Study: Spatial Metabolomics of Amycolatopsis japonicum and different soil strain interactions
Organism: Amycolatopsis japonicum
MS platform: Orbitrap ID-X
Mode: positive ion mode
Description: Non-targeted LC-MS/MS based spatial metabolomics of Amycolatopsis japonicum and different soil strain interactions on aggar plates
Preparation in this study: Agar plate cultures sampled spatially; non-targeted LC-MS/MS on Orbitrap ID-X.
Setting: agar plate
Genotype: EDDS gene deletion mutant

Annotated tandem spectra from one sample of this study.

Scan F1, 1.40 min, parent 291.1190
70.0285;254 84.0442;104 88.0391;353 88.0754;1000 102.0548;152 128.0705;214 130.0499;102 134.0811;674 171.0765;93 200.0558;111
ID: Ion C11H19N2O7+, likely [M+H]+ of C11H18N2O7; structure open. Confidence 0.99.
Peaks:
  70.0285: C3H4NO+
  84.0442: C4H6NO+
  88.0391: C3H6NO2+
  88.0754: C4H10NO+
  102.0548: C4H8NO2+
  128.0705: C6H10NO2+
  130.0499: C5H8NO3+
  134.0811: C5H12NO3+
  171.0765: C7H11N2O3+
  200.0558: C8H10NO5+

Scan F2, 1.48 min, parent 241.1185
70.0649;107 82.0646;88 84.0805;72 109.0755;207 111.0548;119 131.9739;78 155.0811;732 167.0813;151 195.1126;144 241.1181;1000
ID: Composition C11H17N2O4+; not identified further. Confidence 0.98.
Peaks:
  70.0649: C4H8N+
  82.0646: C5H8N+
  84.0805: C5H10N+
  109.0755: C6H9N2+
  111.0548: C5H7N2O+
  155.0811: C7H11N2O2+
  167.0813: C8H11N2O2+
  195.1126: C10H15N2O2+
  241.1181: C11H17N2O4+ precursor

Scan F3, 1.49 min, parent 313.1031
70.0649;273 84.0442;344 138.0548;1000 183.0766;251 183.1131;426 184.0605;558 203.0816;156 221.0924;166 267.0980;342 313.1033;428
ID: Best ion formula, uncertain: C13H17N2O7+. Confidence 0.87.
Peaks:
  70.0649: C4H8N+
  84.0442: C4H6NO+
  138.0548: C7H8NO2+
  183.0766: C8H11N2O3+
  183.1131: C9H15N2O2+
  184.0605: C8H10NO4+
  203.0816: C11H11N2O2+
  221.0924: C11H13N2O3+
  267.0980: C12H15N2O5+
  313.1033: C13H17N2O7+ precursor

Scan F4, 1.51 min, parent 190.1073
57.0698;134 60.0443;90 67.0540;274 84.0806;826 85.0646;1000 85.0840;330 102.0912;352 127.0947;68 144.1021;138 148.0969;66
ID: Composition C8H16NO4+; not identified further. Confidence 1.00.
Peaks:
  57.0698: C4H9+
  60.0443: C2H6NO+
  67.0540: C5H7+
  84.0806: C5H10N+
  85.0646: C5H9O+
  102.0912: C5H12NO+
  144.1021: C7H14NO2+
  148.0969: C6H14NO3+

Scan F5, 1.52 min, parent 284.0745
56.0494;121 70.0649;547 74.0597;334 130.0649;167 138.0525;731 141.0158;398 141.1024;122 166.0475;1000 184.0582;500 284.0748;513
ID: Ion C10H15NNaO7+, likely [M+Na]+ of C10H15NO7; structure open. Confidence 0.96.
Peaks:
  56.0494: C3H6N+
  70.0649: C4H8N+
  74.0597: C3H8NO+
  130.0649: C9H8N+
  138.0525: C5H9NNaO2+
  141.0158: C4H6NaO4+
  166.0475: C6H9NNaO3+
  184.0582: C6H11NNaO4+
  284.0748: C10H15NNaO7+ precursor
Structure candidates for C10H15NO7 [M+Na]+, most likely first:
  2-(3-carboxypropanoylamino)hexanedioic acid, O=C(O)CCCC(NC(=O)CCC(=O)O)C(=O)O, p=0.49
  CC(=O)NC(CCOC(=O)CCC(=O)O)C(=O)O (in silico), p=0.04
  something else, p=0.47

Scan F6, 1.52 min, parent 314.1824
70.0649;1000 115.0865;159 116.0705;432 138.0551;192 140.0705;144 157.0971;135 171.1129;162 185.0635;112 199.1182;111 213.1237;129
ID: Ion C13H24N5O4+, likely [M+H]+ of C13H23N5O4; structure open. Confidence 0.97.
Peaks:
  70.0649: C4H8N+
  115.0865: C5H11N2O+
  116.0705: C5H10NO2+
  138.0551: C7H8NO2+
  140.0705: C7H10NO2+
  157.0971: C7H13N2O2+
  171.1129: C8H15N2O2+
  199.1182: C8H15N4O2+
  213.1237: C10H17N2O3+
Structure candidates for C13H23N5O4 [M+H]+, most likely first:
  CC(=O)NC(CCCNC(=N)N)C(=O)N1CCCC1C(=O)O (in silico), p=0.13
  something else, p=0.87

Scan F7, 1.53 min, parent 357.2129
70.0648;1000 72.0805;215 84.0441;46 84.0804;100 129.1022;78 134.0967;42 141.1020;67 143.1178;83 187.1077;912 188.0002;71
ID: Ion C16H29N4O5+, likely [M+H]+ of C16H28N4O5; structure open. Class: Polypeptides. Confidence 0.99.
Peaks:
  70.0648: C4H8N+
  72.0805: C4H10N+
  84.0441: C4H6NO+
  84.0804: C5H10N+
  129.1022: C6H13N2O+
  134.0967: C9H12N+
  141.1020: C7H13N2O+
  143.1178: C7H15N2O+
  187.1077: C8H15N2O3+
Structure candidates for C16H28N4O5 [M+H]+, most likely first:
  CC(NC(=O)C1CCCN1C(=O)C(C)NC(=O)C(N)C(C)C)C(=O)O, p=0.48
  CC(N)C(=O)NC(C(=O)N1CCCC1C(=O)NC(C)C(=O)O)C(C)C, p=0.15
  something else, p=0.37

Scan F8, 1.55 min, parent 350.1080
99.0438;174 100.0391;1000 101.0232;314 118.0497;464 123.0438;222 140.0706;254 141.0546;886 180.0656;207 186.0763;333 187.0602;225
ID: Composition C13H20NO10+; not identified further. Class: Carboxylic acids and derivatives. Confidence 0.98.
Peaks:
  99.0438: C5H7O2+
  100.0391: C4H6NO2+
  101.0232: C4H5O3+
  118.0497: C4H8NO3+
  123.0438: C7H7O2+
  140.0706: C7H10NO2+
  141.0546: C7H9O3+
  180.0656: C9H10NO3+
  186.0763: C8H12NO4+
  187.0602: C8H11O5+

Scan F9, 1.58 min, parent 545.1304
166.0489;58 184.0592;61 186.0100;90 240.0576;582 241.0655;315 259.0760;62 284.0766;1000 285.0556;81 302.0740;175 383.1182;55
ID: Unassigned.

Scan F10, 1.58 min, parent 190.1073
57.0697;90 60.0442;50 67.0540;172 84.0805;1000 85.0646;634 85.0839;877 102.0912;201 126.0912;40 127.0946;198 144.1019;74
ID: Composition C8H16NO4+; not identified further. Confidence 1.00.
Peaks:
  57.0697: C4H9+
  60.0442: C2H6NO+
  67.0540: C5H7+
  84.0805: C5H10N+
  85.0646: C5H9O+
  102.0912: C5H12NO+
  126.0912: C7H12NO+
  144.1019: C7H14NO2+

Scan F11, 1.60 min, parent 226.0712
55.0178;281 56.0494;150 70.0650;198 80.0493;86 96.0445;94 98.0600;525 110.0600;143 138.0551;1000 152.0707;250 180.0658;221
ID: Composition C10H12NO5+; not identified further. Confidence 1.00.
Peaks:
  55.0178: C3H3O+
  56.0494: C3H6N+
  70.0650: C4H8N+
  80.0493: C5H6N+
  96.0445: C5H6NO+
  98.0600: C5H8NO+
  110.0600: C6H8NO+
  138.0551: C7H8NO2+
  152.0707: C8H10NO2+
  180.0658: C9H10NO3+
Structure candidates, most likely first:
  2-(2,5-dioxopyrrolidin-1-yl)hexanedioic acid, O=C(O)CCCC(C(=O)O)N1C(=O)CCC1=O as [M+H-H2O]+, p=0.15
  2-(3-carboxypropanoylamino)hexanedioic acid, O=C(O)CCCC(NC(=O)CCC(=O)O)C(=O)O as [M+H-2H2O]+, p=0.07
  something else, p=0.78

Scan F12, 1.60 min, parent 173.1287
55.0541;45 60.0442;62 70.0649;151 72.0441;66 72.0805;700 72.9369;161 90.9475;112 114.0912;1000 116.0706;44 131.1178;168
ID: [M+H]+ of C8H16N2O2. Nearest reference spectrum N-(4-acetamidobutyl)acetamide, CC(=O)NCCCCNC(C)=O; the fit is partial, so an isomer is as likely.
Peaks:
  55.0541: C4H7+
  60.0442: C2H6NO+
  70.0649: C4H8N+
  72.0441: C3H6NO+
  72.0805: C4H10N+
  114.0912: C6H12NO+
  116.0706: C5H10NO2+
  131.1178: C6H15N2O+

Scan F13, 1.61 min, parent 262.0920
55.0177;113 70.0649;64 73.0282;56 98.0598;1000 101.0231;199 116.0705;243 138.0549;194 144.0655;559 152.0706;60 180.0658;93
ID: Composition C10H16NO7+; not identified further. Class: Carboxylic acids and derivatives. Confidence 1.00.
Peaks:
  55.0177: C3H3O+
  70.0649: C4H8N+
  73.0282: C3H5O2+
  98.0598: C5H8NO+
  101.0231: C4H5O3+
  116.0705: C5H10NO2+
  138.0549: C7H8NO2+
  144.0655: C6H10NO3+
  152.0706: C8H10NO2+
  180.0658: C9H10NO3+

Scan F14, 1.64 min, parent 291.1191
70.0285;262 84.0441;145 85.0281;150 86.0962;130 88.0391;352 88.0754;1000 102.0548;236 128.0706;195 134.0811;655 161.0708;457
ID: Ion C11H19N2O7+, likely [M+H]+ of C11H18N2O7; structure open. Confidence 0.98.
Peaks:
  70.0285: C3H4NO+
  84.0441: C4H6NO+
  85.0281: C4H5O2+
  86.0962: C5H12N+
  88.0391: C3H6NO2+
  88.0754: C4H10NO+
  102.0548: C4H8NO2+
  128.0706: C6H10NO2+
  134.0811: C5H12NO3+
  161.0708: C9H9N2O+

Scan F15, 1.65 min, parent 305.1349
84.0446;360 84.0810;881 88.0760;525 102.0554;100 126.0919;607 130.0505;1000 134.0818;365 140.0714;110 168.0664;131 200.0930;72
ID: Ion C12H21N2O7+, likely [M+H]+ of C12H20N2O7; structure open. Class: Carboxylic acids and derivatives. Confidence 0.95.
Peaks:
  84.0446: C4H6NO+
  84.0810: C5H10N+
  88.0760: C4H10NO+
  102.0554: C4H8NO2+
  126.0919: C7H12NO+
  130.0505: C5H8NO3+
  134.0818: C5H12NO3+
  140.0714: C7H10NO2+

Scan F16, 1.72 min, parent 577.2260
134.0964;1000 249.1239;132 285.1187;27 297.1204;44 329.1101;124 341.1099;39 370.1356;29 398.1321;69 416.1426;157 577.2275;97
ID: Unassigned.

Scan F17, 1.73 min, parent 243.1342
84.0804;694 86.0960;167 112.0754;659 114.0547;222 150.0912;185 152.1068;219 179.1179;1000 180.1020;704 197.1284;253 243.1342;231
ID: Composition C11H19N2O4+; not identified further. May be an in-source fragment. Confidence 0.99.
Peaks:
  84.0804: C5H10N+
  86.0960: C5H12N+
  112.0754: C6H10NO+
  114.0547: C5H8NO2+
  150.0912: C9H12NO+
  152.1068: C9H14NO+
  179.1179: C10H15N2O+
  180.1020: C10H14NO2+
  197.1284: C10H17N2O2+
  243.1342: C11H19N2O4+ precursor

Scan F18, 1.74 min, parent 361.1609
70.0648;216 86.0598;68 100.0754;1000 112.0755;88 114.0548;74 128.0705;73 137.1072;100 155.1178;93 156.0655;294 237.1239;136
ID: Best ion formula, uncertain: C15H25N2O8+. Confidence 0.52.
Peaks:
  70.0648: C4H8N+
  86.0598: C4H8NO+
  100.0754: C5H10NO+
  112.0755: C6H10NO+
  114.0548: C5H8NO2+
  128.0705: C6H10NO2+
  137.1072: C8H13N2+
  155.1178: C8H15N2O+
  156.0655: C7H10NO3+
  237.1239: C12H17N2O3+

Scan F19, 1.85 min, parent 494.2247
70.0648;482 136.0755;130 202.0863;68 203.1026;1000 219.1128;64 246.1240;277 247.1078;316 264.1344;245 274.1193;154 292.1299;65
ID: Ion C22H32N5O8+, likely [M+H]+ of C22H31N5O8; structure open. Confidence 1.00.
Peaks:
  70.0648: C4H8N+
  136.0755: C8H10NO+
  202.0863: C12H12NO2+
  203.1026: C8H15N2O4+
  219.1128: C12H15N2O2+
  246.1240: C13H16N3O2+
  247.1078: C13H15N2O3+
  264.1344: C13H18N3O3+
  274.1193: C14H16N3O3+
  292.1299: C14H18N3O4+
Structure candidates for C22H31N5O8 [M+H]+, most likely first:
  NC(=O)CCC(N)C(=O)NC(Cc1ccc(O)cc1)C(=O)N1CCCC1C(=O)NC(CO)C(=O)O (in silico), p=0.22
  something else, p=0.78

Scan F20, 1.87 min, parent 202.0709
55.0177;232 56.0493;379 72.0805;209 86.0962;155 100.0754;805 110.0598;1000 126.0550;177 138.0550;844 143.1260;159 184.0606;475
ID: Composition C8H12NO5+; not identified further. Class: Carboxylic acids and derivatives. Confidence 1.00.
Peaks:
  55.0177: C3H3O+
  56.0493: C3H6N+
  72.0805: C4H10N+
  86.0962: C5H12N+
  100.0754: C5H10NO+
  110.0598: C6H8NO+
  126.0550: C6H8NO2+
  138.0550: C7H8NO2+
  184.0606: C8H10NO4+

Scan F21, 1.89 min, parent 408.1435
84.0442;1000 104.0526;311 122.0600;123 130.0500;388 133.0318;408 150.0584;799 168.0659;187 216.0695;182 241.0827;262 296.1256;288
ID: Level 3: related to the [M+H]+ ion of gamma-Glutamylmethionine, CSCCC(NC(=O)CCC(N)C(=O)O)C(=O)O, with +C5H7NO3 (+129.0426 Da). Formula C15H25N3O8S, [M+H]+. The link is tentative.
Peaks:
  84.0442: C4H6NO+
  104.0526: C4H10NS+
  122.0600: C7H8NO+
  130.0500: C5H8NO3+
  133.0318: C5H9O2S+
  150.0584: C5H12NO2S+
  168.0659: C8H10NO3+
  216.0695: C9H14NO3S+

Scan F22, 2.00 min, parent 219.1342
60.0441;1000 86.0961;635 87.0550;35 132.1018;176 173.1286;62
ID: Level 2: Serylleucine | C9H18N2O4 | [M+H]+ | CC(C)CC(NC(=O)C(N)CO)C(=O)O Isomers are not excluded.
Peaks:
  60.0441: C2H6NO+
  86.0961: C5H12N+
  87.0550: C3H7N2O+
  132.1018: C6H14NO2+
  173.1286: C8H17N2O2+

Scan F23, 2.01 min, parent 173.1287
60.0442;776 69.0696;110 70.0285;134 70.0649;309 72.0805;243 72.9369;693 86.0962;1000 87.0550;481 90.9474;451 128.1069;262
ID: Composition C8H17N2O2+; not identified further. Confidence 0.99.
Peaks:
  60.0442: C2H6NO+
  69.0696: C5H9+
  70.0285: C3H4NO+
  70.0649: C4H8N+
  72.0805: C4H10N+
  86.0962: C5H12N+
  87.0550: C3H7N2O+
  128.1069: C7H14NO+

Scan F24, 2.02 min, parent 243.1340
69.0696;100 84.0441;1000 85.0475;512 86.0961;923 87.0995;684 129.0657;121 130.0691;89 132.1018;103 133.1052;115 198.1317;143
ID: Composition C11H19N2O4+; not identified further. Confidence 1.00.
Peaks:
  69.0696: C5H9+
  84.0441: C4H6NO+
  86.0961: C5H12N+
  129.0657: C5H9N2O2+
  132.1018: C6H14NO2+
Structure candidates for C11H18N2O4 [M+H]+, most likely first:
  Pyroglutamylleucine, CC(C)CC(NC(=O)C1CCC(=O)N1)C(=O)O, p=0.22
  PyroglutamylIsoleucine, CCC(C)C(NC(=O)C1CCC(=O)N1)C(=O)O, p=0.07
  something else, p=0.71

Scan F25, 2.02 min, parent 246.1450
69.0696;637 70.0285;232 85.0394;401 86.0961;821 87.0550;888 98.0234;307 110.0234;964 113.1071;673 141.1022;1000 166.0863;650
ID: Ion C10H20N3O4+, likely [M+H]+ of C10H19N3O4; structure open. Confidence 0.98.
Peaks:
  69.0696: C5H9+
  70.0285: C3H4NO+
  85.0394: C3H5N2O+
  86.0961: C5H12N+
  87.0550: C3H7N2O+
  98.0234: C4H4NO2+
  110.0234: C5H4NO2+
  113.1071: C6H13N2+
  141.1022: C7H13N2O+
  166.0863: C9H12NO2+
Structure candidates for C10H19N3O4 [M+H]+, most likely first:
  Asparaginyl-Isoleucine, CCC(C)C(NC(=O)C(N)CC(N)=O)C(=O)O, p=0.18
  Asn-Leu, CC(C)CC(NC(=O)C(N)CC(N)=O)C(=O)O, p=0.04
  something else, p=0.78

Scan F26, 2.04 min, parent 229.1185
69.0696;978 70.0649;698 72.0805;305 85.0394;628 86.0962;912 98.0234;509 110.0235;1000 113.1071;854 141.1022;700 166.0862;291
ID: Ion C10H17N2O4+, likely [M+H]+ of C10H16N2O4; structure open. Confidence 0.85.
Peaks:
  69.0696: C5H9+
  70.0649: C4H8N+
  72.0805: C4H10N+
  85.0394: C3H5N2O+
  86.0962: C5H12N+
  98.0234: C4H4NO2+
  110.0235: C5H4NO2+
  113.1071: C6H13N2+
  141.1022: C7H13N2O+
  166.0862: C9H12NO2+

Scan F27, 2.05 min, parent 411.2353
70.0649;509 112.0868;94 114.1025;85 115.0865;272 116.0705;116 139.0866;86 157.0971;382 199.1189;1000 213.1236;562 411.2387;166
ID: Ion C18H31N6O5+, likely [M+H]+ of C18H30N6O5; structure open. Confidence 1.00.
Peaks:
  70.0649: C4H8N+
  112.0868: C5H10N3+
  114.1025: C5H12N3+
  115.0865: C5H11N2O+
  116.0705: C5H10NO2+
  139.0866: C7H11N2O+
  157.0971: C7H13N2O2+
  199.1189: C8H15N4O2+
  213.1236: C10H17N2O3+
  411.2387: C18H31N6O5+ precursor
Structure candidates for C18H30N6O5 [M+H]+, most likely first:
  CC(=O)NC(CCCNC(=N)N)C(=O)N1CCCC1C(=O)N1CCCC1C(=O)O (in silico), p=0.16
  something else, p=0.84

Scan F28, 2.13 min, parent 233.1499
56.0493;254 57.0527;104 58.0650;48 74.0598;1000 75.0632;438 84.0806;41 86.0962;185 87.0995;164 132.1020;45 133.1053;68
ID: Ion C10H21N2O4+, likely [M+H]+ of C10H20N2O4; structure open. Class: Carboxylic acids and derivatives. Confidence 0.99.
Peaks:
  56.0493: C3H6N+
  58.0650: C3H8N+
  74.0598: C3H8NO+
  84.0806: C5H10N+
  86.0962: C5H12N+
  132.1020: C6H14NO2+

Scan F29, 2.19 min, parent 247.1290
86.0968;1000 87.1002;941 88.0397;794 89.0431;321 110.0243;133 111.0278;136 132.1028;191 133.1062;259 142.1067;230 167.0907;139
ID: Ion C10H19N2O5+, likely [M+H]+ of C10H18N2O5; structure open. Confidence 1.00.
Peaks:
  86.0968: C5H12N+
  88.0397: C3H6NO2+
  110.0243: C5H4NO2+
  111.0278: C2H7O5+
  167.0907: C6H15O5+

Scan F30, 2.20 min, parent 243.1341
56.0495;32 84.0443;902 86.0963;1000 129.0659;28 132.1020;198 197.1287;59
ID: Composition C11H19N2O4+; not identified further. Class: Carboxylic acids and derivatives. Confidence 1.00.
Peaks:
  84.0443: C4H6NO+
  86.0963: C5H12N+
  132.1020: C6H14NO2+
  197.1287: C10H17N2O2+

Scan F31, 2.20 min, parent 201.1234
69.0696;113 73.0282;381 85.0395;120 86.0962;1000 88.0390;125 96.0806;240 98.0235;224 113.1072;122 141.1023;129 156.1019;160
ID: Composition C9H17N2O3+; not identified further. Confidence 0.98.
Peaks:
  69.0696: C5H9+
  73.0282: C3H5O2+
  85.0395: C3H5N2O+
  86.0962: C5H12N+
  88.0390: C3H6NO2+
  96.0806: C6H10N+
  98.0235: C4H4NO2+
  113.1072: C6H13N2+
  141.1023: C7H13N2O+
  156.1019: C8H14NO2+
Structure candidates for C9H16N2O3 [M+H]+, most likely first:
  CC(C)CC1N=C(O)C(CO)N=C1O, p=0.17
  something else, p=0.83

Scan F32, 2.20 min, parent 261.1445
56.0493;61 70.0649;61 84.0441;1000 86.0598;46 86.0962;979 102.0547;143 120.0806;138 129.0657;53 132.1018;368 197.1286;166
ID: Ion C11H21N2O5+, likely [M+H]+ of C11H20N2O5; structure open. Class: Carboxylic acids and derivatives. Confidence 0.98.
Peaks:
  56.0493: C3H6N+
  70.0649: C4H8N+
  84.0441: C4H6NO+
  86.0598: C4H8NO+
  86.0962: C5H12N+
  102.0547: C4H8NO2+
  120.0806: C8H10N+
  129.0657: C5H9N2O2+
  132.1018: C6H14NO2+
  197.1286: C10H17N2O2+
Structure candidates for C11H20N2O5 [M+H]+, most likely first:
  Glu-Leu, CC(C)CC(NC(=O)C(N)CCC(=O)O)C(=O)O, p=0.50
  glutamylisoleucine, CCC(C)C(NC(=O)C(N)CCC(=O)O)C(=O)O, p=0.04
  something else, p=0.46

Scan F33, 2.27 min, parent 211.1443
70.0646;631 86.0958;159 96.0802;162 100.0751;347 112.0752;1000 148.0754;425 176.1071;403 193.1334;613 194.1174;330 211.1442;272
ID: Ion C11H19N2O2+, likely [M+H]+ of C11H18N2O2; structure open. Confidence 0.93.
Peaks:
  70.0646: C4H8N+
  86.0958: C5H12N+
  96.0802: C6H10N+
  100.0751: C5H10NO+
  112.0752: C6H10NO+
  148.0754: C9H10NO+
  176.1071: C11H14NO+
  193.1334: C11H17N2O+
  194.1174: C11H16NO2+
  211.1442: C11H19N2O2+ precursor

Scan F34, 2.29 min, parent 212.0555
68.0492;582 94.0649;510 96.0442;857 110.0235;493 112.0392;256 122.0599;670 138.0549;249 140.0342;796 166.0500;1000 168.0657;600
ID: Composition C9H10NO5+; not identified further. Confidence 1.00.
Peaks:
  68.0492: C4H6N+
  94.0649: C6H8N+
  96.0442: C5H6NO+
  110.0235: C5H4NO2+
  112.0392: C5H6NO2+
  122.0599: C7H8NO+
  138.0549: C7H8NO2+
  140.0342: C6H6NO3+
  166.0500: C8H8NO3+
  168.0657: C8H10NO3+

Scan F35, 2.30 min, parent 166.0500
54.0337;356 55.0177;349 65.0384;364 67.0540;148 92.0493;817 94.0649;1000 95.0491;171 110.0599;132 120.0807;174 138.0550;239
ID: Composition C8H8NO3+; not identified further. Confidence 0.99.
Peaks:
  54.0337: C3H4N+
  55.0177: C3H3O+
  65.0384: C5H5+
  67.0540: C5H7+
  92.0493: C6H6N+
  94.0649: C6H8N+
  95.0491: C6H7O+
  110.0599: C6H8NO+
  138.0550: C7H8NO2+

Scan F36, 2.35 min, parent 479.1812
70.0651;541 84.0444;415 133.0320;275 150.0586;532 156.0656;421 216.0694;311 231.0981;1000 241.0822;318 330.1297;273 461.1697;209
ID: Ion C18H31N4O9S+, likely [M+H]+ of C18H30N4O9S; structure open. Class: Carboxylic acids and derivatives. Confidence 0.99.
Peaks:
  70.0651: C4H8N+
  84.0444: C4H6NO+
  133.0320: C5H9O2S+
  150.0586: C5H12NO2S+
  156.0656: C7H10NO3+
  216.0694: C9H14NO3S+
  231.0981: C9H15N2O5+
  241.0822: C10H13N2O5+
  330.1297: C13H20N3O7+
  461.1697: C18H29N4O8S+
Structure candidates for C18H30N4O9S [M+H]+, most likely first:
  CSCCC(NC(=O)CCC(NC(=O)C(N)CCC(=O)NC(C)C(=O)O)C(=O)O)C(=O)O (in silico), p=0.08
  CSCCC(NC(=O)CCC(N)C(=O)NC(CCC(=O)NC(C)C(=O)O)C(=O)O)C(=O)O (in silico), p=0.05
  something else, p=0.87

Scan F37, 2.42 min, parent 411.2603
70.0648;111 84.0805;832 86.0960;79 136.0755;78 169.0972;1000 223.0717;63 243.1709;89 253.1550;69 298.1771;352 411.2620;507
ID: Composition C20H35N4O5+; not identified further. Confidence 0.98.
Peaks:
  70.0648: C4H8N+
  84.0805: C5H10N+
  86.0960: C5H12N+
  136.0755: C8H10NO+
  169.0972: C8H13N2O2+
  223.0717: C10H11N2O4+
  243.1709: C12H23N2O3+
  253.1550: C13H21N2O3+
  298.1771: C16H26O5+•
  411.2620: C20H35N4O5+ precursor

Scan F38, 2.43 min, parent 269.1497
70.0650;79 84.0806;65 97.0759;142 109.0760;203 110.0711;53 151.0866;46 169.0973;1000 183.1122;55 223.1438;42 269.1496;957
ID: Composition C13H21N2O4+; not identified further. Confidence 0.98.
Peaks:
  70.0650: C4H8N+
  84.0806: C5H10N+
  97.0759: C5H9N2+
  109.0760: C6H9N2+
  151.0866: C8H11N2O+
  169.0973: C8H13N2O2+
  183.1122: C9H15N2O2+
  223.1438: C12H19N2O2+
  269.1496: C13H21N2O4+ precursor
